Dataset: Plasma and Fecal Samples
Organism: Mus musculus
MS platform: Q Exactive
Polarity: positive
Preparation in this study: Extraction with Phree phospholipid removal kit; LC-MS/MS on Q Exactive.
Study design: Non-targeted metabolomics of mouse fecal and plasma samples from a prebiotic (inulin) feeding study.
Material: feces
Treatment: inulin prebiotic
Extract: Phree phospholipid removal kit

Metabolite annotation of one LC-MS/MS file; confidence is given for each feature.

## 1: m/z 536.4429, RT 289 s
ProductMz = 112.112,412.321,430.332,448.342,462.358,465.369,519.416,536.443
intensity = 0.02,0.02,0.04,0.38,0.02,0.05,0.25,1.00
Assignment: The ion is C31H58N3O4+. Class: Steroids and steroid derivatives.
Annotated peaks: 112.112: C7H14N+ | 448.342: C27H46NO4+ (loss of C4H12N2) | 462.358: C28H48NO4+ (loss of C3H10N2) | 465.369: C27H49N2O4+ (loss of C4H9N) | 519.416: C31H55N2O4+ (loss of NH3) | 536.443: precursor

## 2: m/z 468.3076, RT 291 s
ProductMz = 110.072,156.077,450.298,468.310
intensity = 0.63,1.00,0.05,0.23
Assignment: Ion C24H42N3O6+, likely [M+H]+ of C24H41N3O6; structure open. Class: Carboxylic acids and derivatives.
Annotated peaks: 110.072: C5H8N3+ | 156.077: C6H10N3O2+ | 450.298: C24H40N3O5+ (loss of H2O) | 468.310: precursor

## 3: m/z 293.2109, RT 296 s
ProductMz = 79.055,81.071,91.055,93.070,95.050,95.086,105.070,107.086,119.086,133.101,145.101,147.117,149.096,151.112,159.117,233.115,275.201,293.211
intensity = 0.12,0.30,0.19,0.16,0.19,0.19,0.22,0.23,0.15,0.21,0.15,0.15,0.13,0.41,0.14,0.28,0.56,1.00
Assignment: The ion is C18H29O3+. Class: Fatty Acyls.
Annotated peaks: 79.055: C6H7+ | 81.071: C6H9+ | 91.055: C7H7+ | 93.070: C7H9+ | 95.050: C6H7O+ (loss of C12H22O2) | 95.086: C7H11+ (loss of C11H18O3) | 105.070: C8H9+ (loss of C10H20O3) | 107.086: C8H11+ (loss of C10H18O3) | 119.086: C9H11+ (loss of C9H18O3) | 133.101: C10H13+ (loss of C8H16O3) | 145.101: C11H13+ (loss of C7H16O3) | 147.117: C11H15+ (loss of C7H14O3) | 149.096: C10H13O+ (loss of C8H16O2) | 151.112: C10H15O+ (loss of C8H14O2) | 159.117: C12H15+ (loss of C6H14O3) | 275.201: C18H27O2+ (loss of H2O) | 293.211: precursor

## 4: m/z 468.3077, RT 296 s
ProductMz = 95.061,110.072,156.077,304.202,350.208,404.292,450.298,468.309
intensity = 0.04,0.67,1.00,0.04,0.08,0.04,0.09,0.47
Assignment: Ion C24H42N3O6+, likely [M+H]+ of C24H41N3O6; structure open. Class: Carboxylic acids and derivatives.
Annotated peaks: 95.061: C5H7N2+ | 110.072: C5H8N3+ | 156.077: C6H10N3O2+ | 304.202: C17H26N3O2+ (loss of C7H16O4) | 350.208: C18H28N3O4+ (loss of C6H14O2) | 404.292: C23H38N3O3+ (loss of CH2O2 + H2O) | 450.298: C24H40N3O5+ (loss of H2O) | 468.309: precursor

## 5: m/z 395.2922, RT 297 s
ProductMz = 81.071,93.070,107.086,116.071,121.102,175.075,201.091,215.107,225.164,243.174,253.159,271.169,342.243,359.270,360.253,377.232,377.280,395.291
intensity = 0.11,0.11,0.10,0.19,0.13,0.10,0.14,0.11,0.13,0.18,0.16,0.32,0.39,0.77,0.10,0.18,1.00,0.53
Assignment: Ion C22H39N2O4+, likely [M+H]+ of C22H38N2O4; structure open.
Annotated peaks: 81.071: C6H9+ | 93.070: C7H9+ | 107.086: C8H11+ | 116.071: C5H10NO2+ | 121.102: C9H13+ | 175.075: C11H11O2+ | 201.091: C13H13O2+ (loss of C9H26N2O2) | 215.107: C14H15O2+ (loss of C8H24N2O2) | 342.243: C22H32NO2+ (loss of 2 H2O + NH3) | 359.270: C22H35N2O2+ (loss of 2 H2O) | 360.253: C22H34NO3+ (loss of H2O + NH3) | 377.280: C22H37N2O3+ (loss of H2O) | 395.291: precursor

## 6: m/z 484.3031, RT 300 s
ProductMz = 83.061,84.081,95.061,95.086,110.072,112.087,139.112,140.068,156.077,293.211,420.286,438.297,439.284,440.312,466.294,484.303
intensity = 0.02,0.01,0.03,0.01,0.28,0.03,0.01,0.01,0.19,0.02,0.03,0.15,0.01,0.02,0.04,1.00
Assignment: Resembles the [M+H]+ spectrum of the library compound (CCCCCCCCCCCC(=O)NC(Cc1c[nH]cn1)C(=O)O, m/z 338.2438); the precursor differs by +C6H10O4. Formula C24H41N3O7, [M+H]+. Treat the relationship as a lead only.
Annotated peaks: 83.061: C4H7N2+ | 95.061: C5H7N2+ | 95.086: C7H11+ | 110.072: C5H8N3+ | 112.087: C5H10N3+ | 156.077: C6H10N3O2+ | 438.297: C23H40N3O5+ (loss of CH2O2) | 466.294: C24H40N3O6+ (loss of H2O) | 484.303: precursor

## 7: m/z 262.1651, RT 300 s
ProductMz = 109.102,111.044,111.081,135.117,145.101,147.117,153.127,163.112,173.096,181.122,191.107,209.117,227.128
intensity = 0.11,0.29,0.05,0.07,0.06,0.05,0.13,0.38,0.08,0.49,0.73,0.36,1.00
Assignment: Ion C12H24NO5+, likely [M+NH4]+ of C12H20O5; structure open.
Annotated peaks: 109.102: C8H13+ (loss of C4H11NO5) | 111.044: C6H7O2+ (loss of C6H17NO3) | 111.081: C7H11O+ (loss of C5H13NO4) | 135.117: C10H15+ (loss of C2H9NO5) | 145.101: C11H13+ (loss of CH11NO5) | 147.117: C11H15+ (loss of CH9NO5) | 153.127: C10H17O+ (loss of C2H7NO4) | 163.112: C11H15O+ (loss of CH9NO4) | 173.096: C12H13O+ (loss of H11NO4) | 181.122: C11H17O2+ (loss of CH7NO3) | 191.107: C12H15O2+ (loss of H9NO3) | 209.117: C12H17O3+ (loss of 2 H2O + NH3) | 227.128: C12H19O4+ (loss of H2O + NH3)
Chance of each structure for C12H20O5 [M+NH4]+: 4-Oxododecanedioic acid, O=C(O)CCCCCCCC(=O)CCC(=O)O, p=0.30 | 6-Oxododecanedioic acid, O=C(O)CCCCCC(=O)CCCCC(=O)O, p=0.04 | something else, p=0.66

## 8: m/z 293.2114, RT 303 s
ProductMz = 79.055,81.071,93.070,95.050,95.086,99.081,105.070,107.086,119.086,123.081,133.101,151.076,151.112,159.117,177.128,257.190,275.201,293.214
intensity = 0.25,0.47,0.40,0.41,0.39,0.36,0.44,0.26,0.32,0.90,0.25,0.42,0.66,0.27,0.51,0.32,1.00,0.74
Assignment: Level 3: C18H28O3 | [M+H]+ | 8-[3-oxo-2-[(E)-pent-2-enyl]cyclopenten-1-yl]octanoic acid or isomer | CCC=CCC1=C(CCCCCCCC(=O)O)CCC1=O. Class: Lipids and lipid-like molecules / Fatty Acyls.
Annotated peaks: 79.055: C6H7+ | 81.071: C6H9+ | 93.070: C7H9+ | 95.050: C6H7O+ (loss of C12H22O2) | 95.086: C7H11+ (loss of C11H18O3) | 105.070: C8H9+ (loss of C10H20O3) | 107.086: C8H11+ (loss of C10H18O3) | 119.086: C9H11+ (loss of C9H18O3) | 123.081: C8H11O+ (loss of C10H18O2) | 133.101: C10H13+ (loss of C8H16O3) | 159.117: C12H15+ (loss of C6H14O3) | 177.128: C12H17O+ (loss of C6H12O2) | 257.190: C18H25O+ (loss of 2 H2O) | 275.201: C18H27O2+ (loss of H2O) | 293.214: precursor

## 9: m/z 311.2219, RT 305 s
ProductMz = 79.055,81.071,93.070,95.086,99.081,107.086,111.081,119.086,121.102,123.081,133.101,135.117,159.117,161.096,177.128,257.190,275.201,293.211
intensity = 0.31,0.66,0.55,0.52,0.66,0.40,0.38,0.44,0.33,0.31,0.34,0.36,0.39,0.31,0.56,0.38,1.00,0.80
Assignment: The ion is C18H31O4+.
Annotated peaks: 79.055: C6H7+ | 81.071: C6H9+ | 93.070: C7H9+ | 95.086: C7H11+ | 99.081: C6H11O+ | 107.086: C8H11+ | 111.081: C7H11O+ | 119.086: C9H11+ (loss of C9H20O4) | 121.102: C9H13+ (loss of C9H18O4) | 123.081: C8H11O+ (loss of C10H20O3) | 133.101: C10H13+ (loss of C8H18O4) | 135.117: C10H15+ (loss of C8H16O4) | 159.117: C12H15+ (loss of C6H16O4) | 161.096: C11H13O+ (loss of C7H18O3) | 177.128: C12H17O+ (loss of C6H14O3) | 257.190: C18H25O+ (loss of 3 H2O) | 275.201: C18H27O2+ (loss of 2 H2O) | 293.211: C18H29O3+ (loss of H2O)

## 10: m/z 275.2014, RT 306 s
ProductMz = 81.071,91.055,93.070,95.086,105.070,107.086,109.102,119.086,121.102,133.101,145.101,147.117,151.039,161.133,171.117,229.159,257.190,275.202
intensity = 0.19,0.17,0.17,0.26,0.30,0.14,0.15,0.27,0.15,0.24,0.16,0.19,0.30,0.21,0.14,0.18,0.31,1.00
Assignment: The ion is C18H27O2+.
Annotated peaks: 81.071: C6H9+ (loss of C12H18O2) | 91.055: C7H7+ (loss of C11H20O2) | 93.070: C7H9+ (loss of C11H18O2) | 95.086: C7H11+ (loss of C11H16O2) | 105.070: C8H9+ (loss of C10H18O2) | 107.086: C8H11+ (loss of C10H16O2) | 109.102: C8H13+ (loss of C10H14O2) | 119.086: C9H11+ (loss of C9H16O2) | 121.102: C9H13+ (loss of C9H14O2) | 133.101: C10H13+ (loss of C8H14O2) | 145.101: C11H13+ (loss of C7H14O2) | 147.117: C11H15+ (loss of C7H12O2) | 161.133: C12H17+ (loss of C6H10O2) | 171.117: C13H15+ (loss of C5H12O2) | 229.159: C16H21O+ (loss of C2H6O) | 257.190: C18H25O+ (loss of H2O) | 275.202: precursor

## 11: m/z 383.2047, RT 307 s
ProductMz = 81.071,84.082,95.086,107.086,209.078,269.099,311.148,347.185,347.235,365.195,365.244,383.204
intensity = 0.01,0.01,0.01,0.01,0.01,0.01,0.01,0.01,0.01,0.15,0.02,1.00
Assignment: Ion C18H32NaO7+, likely [M+Na]+ of C18H32O7; structure open.
Annotated peaks: 81.071: C6H9+ | 95.086: C7H11+ | 107.086: C8H11+ | 209.078: C9H14NaO4+ (loss of C9H18O3) | 269.099: C11H18NaO6+ (loss of C7H14O) | 311.148: C14H24NaO6+ (loss of C4H8O) | 365.195: C18H30NaO6+ (loss of H2O) | 383.204: precursor

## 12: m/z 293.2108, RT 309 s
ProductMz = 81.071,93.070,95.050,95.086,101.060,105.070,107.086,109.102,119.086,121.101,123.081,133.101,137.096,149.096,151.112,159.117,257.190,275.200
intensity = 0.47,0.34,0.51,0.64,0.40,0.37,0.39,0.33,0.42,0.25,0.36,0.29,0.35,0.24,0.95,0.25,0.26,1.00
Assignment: The ion is C18H29O3+.
Annotated peaks: 81.071: C6H9+ | 93.070: C7H9+ | 95.050: C6H7O+ (loss of C12H22O2) | 95.086: C7H11+ (loss of C11H18O3) | 101.060: C5H9O2+ (loss of C13H20O) | 105.070: C8H9+ (loss of C10H20O3) | 107.086: C8H11+ (loss of C10H18O3) | 109.102: C8H13+ (loss of C10H16O3) | 119.086: C9H11+ (loss of C9H18O3) | 121.101: C9H13+ (loss of C9H16O3) | 123.081: C8H11O+ (loss of C10H18O2) | 133.101: C10H13+ (loss of C8H16O3) | 137.096: C9H13O+ (loss of C9H16O2) | 149.096: C10H13O+ (loss of C8H16O2) | 151.112: C10H15O+ (loss of C8H14O2) | 159.117: C12H15+ (loss of C6H14O3) | 257.190: C18H25O+ (loss of 2 H2O) | 275.200: C18H27O2+ (loss of H2O)

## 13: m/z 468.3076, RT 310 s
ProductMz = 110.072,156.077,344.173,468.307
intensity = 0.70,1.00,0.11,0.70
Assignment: Ion C24H42N3O6+, likely [M+H]+ of C24H41N3O6; structure open. Class: Carboxylic acids and derivatives.
Annotated peaks: 110.072: C5H8N3+ | 156.077: C6H10N3O2+ | 468.307: precursor

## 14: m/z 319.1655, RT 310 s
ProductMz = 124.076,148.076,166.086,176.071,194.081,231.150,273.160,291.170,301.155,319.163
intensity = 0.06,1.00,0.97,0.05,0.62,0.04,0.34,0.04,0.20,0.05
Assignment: Ion C17H23N2O4+, likely [M+H]+ of C17H22N2O4; structure open.
Annotated peaks: 124.076: C7H10NO+ (loss of C10H13NO3) | 148.076: C9H10NO+ (loss of C8H13NO3) | 166.086: C9H12NO2+ (loss of C8H11NO2) | 176.071: C10H10NO2+ (loss of C7H13NO2) | 194.081: C10H12NO3+ (loss of C7H11NO) | 231.150: C14H19N2O+ (loss of C3H4O3) | 273.160: C16H21N2O2+ (loss of CH2O2) | 291.170: C16H23N2O3+ (loss of CO) | 301.155: C17H21N2O3+ (loss of H2O) | 319.163: precursor

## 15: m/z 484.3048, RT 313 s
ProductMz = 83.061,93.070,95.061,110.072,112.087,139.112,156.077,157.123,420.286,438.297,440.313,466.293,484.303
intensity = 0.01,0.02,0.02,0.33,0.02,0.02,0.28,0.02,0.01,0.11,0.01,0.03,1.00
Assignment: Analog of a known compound (CCCCCCCCCCCC(=O)NC(Cc1c[nH]cn1)C(=O)O); mass difference +146.0579, +C6H10O4. Likely C24H41N3O7, observed as [M+H]+. Treat the relationship as a lead only.
Annotated peaks: 83.061: C4H7N2+ | 95.061: C5H7N2+ | 110.072: C5H8N3+ | 112.087: C5H10N3+ | 156.077: C6H10N3O2+ | 438.297: C23H40N3O5+ (loss of CH2O2) | 466.293: C24H40N3O6+ (loss of H2O) | 484.303: precursor

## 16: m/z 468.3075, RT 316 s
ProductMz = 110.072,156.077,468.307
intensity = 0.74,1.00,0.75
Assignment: Ion C24H42N3O6+, likely [M+H]+ of C24H41N3O6; structure open. Class: Carboxylic acids and derivatives.
Annotated peaks: 110.072: C5H8N3+ | 156.077: C6H10N3O2+ | 468.307: precursor

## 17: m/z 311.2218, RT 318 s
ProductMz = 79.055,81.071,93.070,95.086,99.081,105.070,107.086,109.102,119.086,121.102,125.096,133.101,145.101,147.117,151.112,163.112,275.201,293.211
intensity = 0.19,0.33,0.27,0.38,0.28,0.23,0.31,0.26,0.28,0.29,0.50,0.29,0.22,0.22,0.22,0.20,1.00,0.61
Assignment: The ion is C18H31O4+. Class: Fatty Acyls.
Annotated peaks: 79.055: C6H7+ | 81.071: C6H9+ | 93.070: C7H9+ | 95.086: C7H11+ | 99.081: C6H11O+ | 105.070: C8H9+ | 107.086: C8H11+ | 109.102: C8H13+ | 119.086: C9H11+ (loss of C9H20O4) | 121.102: C9H13+ (loss of C9H18O4) | 125.096: C8H13O+ (loss of C10H18O3) | 133.101: C10H13+ (loss of C8H18O4) | 145.101: C11H13+ (loss of C7H18O4) | 147.117: C11H15+ (loss of C7H16O4) | 151.112: C10H15O+ (loss of C8H16O3) | 163.112: C11H15O+ (loss of C7H16O3) | 275.201: C18H27O2+ (loss of 2 H2O) | 293.211: C18H29O3+ (loss of H2O)

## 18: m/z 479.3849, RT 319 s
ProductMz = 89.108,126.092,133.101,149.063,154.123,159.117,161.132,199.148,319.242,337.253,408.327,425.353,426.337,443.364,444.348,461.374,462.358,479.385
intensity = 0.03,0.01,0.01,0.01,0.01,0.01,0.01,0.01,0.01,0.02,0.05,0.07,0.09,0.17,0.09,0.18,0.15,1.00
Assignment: Ion C28H51N2O4+, likely [M+H]+ of C28H50N2O4; structure open. Class: Steroids and steroid derivatives.
Annotated peaks: 89.108: C4H13N2+ | 126.092: C7H12NO+ | 133.101: C10H13+ | 154.123: C9H16NO+ | 159.117: C12H15+ | 161.132: C12H17+ | 199.148: C15H19+ | 408.327: C28H42NO+ (loss of H9NO3) | 425.353: C28H45N2O+ (loss of 3 H2O) | 426.337: C28H44NO2+ (loss of 2 H2O + NH3) | 443.364: C28H47N2O2+ (loss of 2 H2O) | 444.348: C28H46NO3+ (loss of H2O + NH3) | 461.374: C28H49N2O3+ (loss of H2O) | 462.358: C28H48NO4+ (loss of NH3) | 479.385: precursor
Chance of each structure for C28H50N2O4 [M+H]+: CC(CCC(=O)NCCCCN)C1CCC2C3C(O)C(O)C4CC(O)CCC4(C)C3CCC12C (in silico), p=0.18 | something else, p=0.82

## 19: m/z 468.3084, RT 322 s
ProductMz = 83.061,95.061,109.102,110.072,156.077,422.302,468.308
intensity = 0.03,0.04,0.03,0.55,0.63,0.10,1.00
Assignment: Ion C24H42N3O6+, likely [M+H]+ of C24H41N3O6; structure open. Class: Carboxylic acids and derivatives.
Annotated peaks: 83.061: C4H7N2+ | 95.061: C5H7N2+ | 109.102: C8H13+ | 110.072: C5H8N3+ | 156.077: C6H10N3O2+ | 422.302: C23H40N3O4+ (loss of CH2O2) | 468.308: precursor

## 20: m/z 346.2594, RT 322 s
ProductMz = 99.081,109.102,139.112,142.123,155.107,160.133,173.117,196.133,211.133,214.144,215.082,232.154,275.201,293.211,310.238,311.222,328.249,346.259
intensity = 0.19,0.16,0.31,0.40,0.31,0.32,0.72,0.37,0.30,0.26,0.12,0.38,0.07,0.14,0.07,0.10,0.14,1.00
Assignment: Ion C18H36NO5+, likely [M+H]+ of C18H35NO5; structure open.
Annotated peaks: 99.081: C6H11O+ | 109.102: C8H13+ | 139.112: C9H15O+ | 142.123: C8H16NO+ | 155.107: C9H15O2+ (loss of C9H21NO3) | 160.133: C8H18NO2+ (loss of C10H18O3) | 173.117: C9H17O3+ (loss of C9H19NO2) | 214.144: C11H20NO3+ (loss of C7H16O2) | 232.154: C11H22NO4+ (loss of C7H14O) | 275.201: C18H27O2+ (loss of H9NO3) | 293.211: C18H29O3+ (loss of 2 H2O + NH3) | 310.238: C18H32NO3+ (loss of 2 H2O) | 311.222: C18H31O4+ (loss of H2O + NH3) | 328.249: C18H34NO4+ (loss of H2O) | 346.259: precursor

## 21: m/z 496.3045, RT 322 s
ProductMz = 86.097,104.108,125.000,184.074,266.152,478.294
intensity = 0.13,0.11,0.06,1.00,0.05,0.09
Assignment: [M+H]+ of PC 15:0, C23H46NO8P.
Annotated peaks: 86.097: C5H12N+ | 104.108: C5H14NO+ | 125.000: C2H6O4P+ | 184.074: C5H15NO4P+ | 266.152: C11H25NO4P+ | 478.294: C23H45NO7P+ (loss of H2O)

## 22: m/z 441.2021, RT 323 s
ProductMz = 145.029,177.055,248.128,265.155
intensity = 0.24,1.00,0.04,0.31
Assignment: [M+H]+ of Diferuloyl putrescine (C24H28N2O6); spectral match. COc1cc(C=CC(=O)NCCCCNC(=O)C=Cc2ccc(O)c(OC)c2)ccc1O. Belongs to Benzenoids / Phenols.
Annotated peaks: 145.029: C9H5O2+ | 177.055: C10H9O3+ feruloyl acylium | 248.128: C14H18NO3+ from *CCCCNC(=O)C=Cc1ccc(O)c(OC)c1 | 265.155: C14H21N2O3+ from *NCCCCNC(=O)C=Cc1ccc(O)c(OC)c1

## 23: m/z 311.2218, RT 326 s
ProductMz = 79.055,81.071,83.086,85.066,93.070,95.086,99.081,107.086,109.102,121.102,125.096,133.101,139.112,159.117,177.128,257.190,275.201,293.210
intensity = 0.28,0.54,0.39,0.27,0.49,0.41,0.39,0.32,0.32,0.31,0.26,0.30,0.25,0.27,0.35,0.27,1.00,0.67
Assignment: The ion is C18H31O4+.
Annotated peaks: 79.055: C6H7+ | 81.071: C6H9+ | 83.086: C6H11+ | 85.066: C5H9O+ | 93.070: C7H9+ | 95.086: C7H11+ | 99.081: C6H11O+ | 107.086: C8H11+ | 109.102: C8H13+ | 121.102: C9H13+ (loss of C9H18O4) | 125.096: C8H13O+ (loss of C10H18O3) | 133.101: C10H13+ (loss of C8H18O4) | 139.112: C9H15O+ (loss of C9H16O3) | 159.117: C12H15+ (loss of C6H16O4) | 177.128: C12H17O+ (loss of C6H14O3) | 257.190: C18H25O+ (loss of 3 H2O) | 275.201: C18H27O2+ (loss of 2 H2O) | 293.210: C18H29O3+ (loss of H2O)

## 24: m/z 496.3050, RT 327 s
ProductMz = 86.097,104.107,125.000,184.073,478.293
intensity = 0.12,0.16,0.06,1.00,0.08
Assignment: [M+H]+ of PC 15:0, C23H46NO8P.
Annotated peaks: 86.097: C5H12N+ | 104.107: C5H14NO+ | 125.000: C2H6O4P+ | 184.073: C5H15NO4P+ | 478.293: C23H45NO7P+ (loss of H2O)

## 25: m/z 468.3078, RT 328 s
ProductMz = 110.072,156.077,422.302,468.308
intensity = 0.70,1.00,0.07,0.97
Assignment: Ion C24H42N3O6+, likely [M+H]+ of C24H41N3O6; structure open. Class: Carboxylic acids and derivatives.
Annotated peaks: 110.072: C5H8N3+ | 156.077: C6H10N3O2+ | 422.302: C23H40N3O4+ (loss of CH2O2) | 468.308: precursor

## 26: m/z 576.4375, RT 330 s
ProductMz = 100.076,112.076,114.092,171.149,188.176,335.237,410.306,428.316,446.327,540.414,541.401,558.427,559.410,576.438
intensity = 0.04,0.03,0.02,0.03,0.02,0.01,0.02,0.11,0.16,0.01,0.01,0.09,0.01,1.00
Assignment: Ion C33H58N3O5+, likely [M+H]+ of C33H57N3O5; structure open. Class: Steroids and steroid derivatives.
Annotated peaks: 100.076: C5H10NO+ | 112.076: C6H10NO+ | 114.092: C6H12NO+ | 171.149: C9H19N2O+ | 188.176: C9H22N3O+ | 410.306: C24H42O5+• | 428.316: C27H42NO3+ (loss of C6H16N2O2) | 446.327: C27H44NO4+ (loss of C6H14N2O) | 541.401: C33H53N2O4+ (loss of H2O + NH3) | 558.427: C33H56N3O4+ (loss of H2O) | 559.410: C33H55N2O5+ (loss of NH3) | 576.438: precursor
Chance of each structure for C33H57N3O5 [M+H]+: CC(=O)NCCCCNCCCNC(=O)CCC(C)C1CCC2C3C(=O)CC4CC(O)CCC4(C)C3CC(O)C12C (in silico), p=0.07 | CC(=O)NCCCCNCCCNC(=O)CCC(C)C1CCC2C3C(=O)C(O)C4CC(O)CCC4(C)C3CCC12C (in silico), p=0.03 | CC(=O)NCCCNCCCCNC(=O)CCC(C)C1CCC2C3C(=O)CC4CC(O)CCC4(C)C3CC(O)C12C (in silico), p=0.03 | something else, p=0.87

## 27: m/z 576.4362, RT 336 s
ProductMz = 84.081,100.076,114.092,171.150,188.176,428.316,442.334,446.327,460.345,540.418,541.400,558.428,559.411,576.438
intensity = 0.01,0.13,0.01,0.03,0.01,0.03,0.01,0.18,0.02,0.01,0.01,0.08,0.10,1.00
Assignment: Ion C33H58N3O5+, likely [M+H]+ of C33H57N3O5; structure open. Class: Steroids and steroid derivatives.
Annotated peaks: 84.081: C5H10N+ | 100.076: C5H10NO+ | 114.092: C6H12NO+ | 171.150: C9H19N2O+ | 188.176: C9H22N3O+ | 428.316: C27H42NO3+ (loss of C6H16N2O2) | 442.334: C28H44NO3+ (loss of C5H14N2O2) | 446.327: C27H44NO4+ (loss of C6H14N2O) | 540.418: C33H54N3O3+ (loss of 2 H2O) | 541.400: C33H53N2O4+ (loss of H2O + NH3) | 558.428: C33H56N3O4+ (loss of H2O) | 559.411: C33H55N2O5+ (loss of NH3) | 576.438: precursor
Chance of each structure for C33H57N3O5 [M+H]+: CC(=O)NCCCCNCCCNC(=O)CCC(C)C1CCC2C3C(=O)CC4CC(O)CCC4(C)C3CC(O)C12C (in silico), p=0.07 | CC(=O)NCCCCNCCCNC(=O)CCC(C)C1CCC2C3C(=O)C(O)C4CC(O)CCC4(C)C3CCC12C (in silico), p=0.03 | CC(=O)NCCCNCCCCNC(=O)CCC(C)C1CCC2C3C(=O)CC4CC(O)CCC4(C)C3CC(O)C12C (in silico), p=0.03 | something else, p=0.87

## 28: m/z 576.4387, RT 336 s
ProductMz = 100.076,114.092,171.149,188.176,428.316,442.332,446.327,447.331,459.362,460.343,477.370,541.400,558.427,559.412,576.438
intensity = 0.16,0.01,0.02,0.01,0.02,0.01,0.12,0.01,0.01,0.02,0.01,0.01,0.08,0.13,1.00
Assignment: Ion C33H58N3O5+, likely [M+H]+ of C33H57N3O5; structure open. Class: Steroids and steroid derivatives.
Annotated peaks: 100.076: C5H10NO+ | 114.092: C6H12NO+ | 171.149: C9H19N2O+ | 188.176: C9H22N3O+ | 428.316: C27H42NO3+ (loss of C6H16N2O2) | 442.332: C28H44NO3+ (loss of C5H14N2O2) | 446.327: C27H44NO4+ (loss of C6H14N2O) | 460.343: C28H46NO4+ (loss of C5H12N2O) | 477.370: C28H49N2O4+ (loss of C5H9NO) | 541.400: C33H53N2O4+ (loss of H2O + NH3) | 558.427: C33H56N3O4+ (loss of H2O) | 559.412: C33H55N2O5+ (loss of NH3) | 576.438: precursor
Chance of each structure for C33H57N3O5 [M+H]+: CC(=O)NCCCCNCCCNC(=O)CCC(C)C1CCC2C3C(=O)CC4CC(O)CCC4(C)C3CC(O)C12C (in silico), p=0.07 | CC(=O)NCCCCNCCCNC(=O)CCC(C)C1CCC2C3C(=O)C(O)C4CC(O)CCC4(C)C3CCC12C (in silico), p=0.03 | CC(=O)NCCCNCCCCNC(=O)CCC(C)C1CCC2C3C(=O)CC4CC(O)CCC4(C)C3CC(O)C12C (in silico), p=0.03 | something else, p=0.87

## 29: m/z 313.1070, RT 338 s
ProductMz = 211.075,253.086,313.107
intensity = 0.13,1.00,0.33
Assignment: Ion formula probably C18H17O5+.
Annotated peaks: 211.075: C14H11O2+ (loss of C4H6O3) | 253.086: C16H13O3+ (loss of C2H4O2) | 313.107: precursor
Chance of each structure for C18H16O5 [M+H]+: Combretastatin D-1, O=C1CCc2ccc(O)c(c2)Oc2ccc(cc2)C2OC2CO1, p=0.26 | O=C1CCc2ccc(O)c(c2)Oc2cccc(c2)C2OC2CO1, p=0.04 | something else, p=0.70
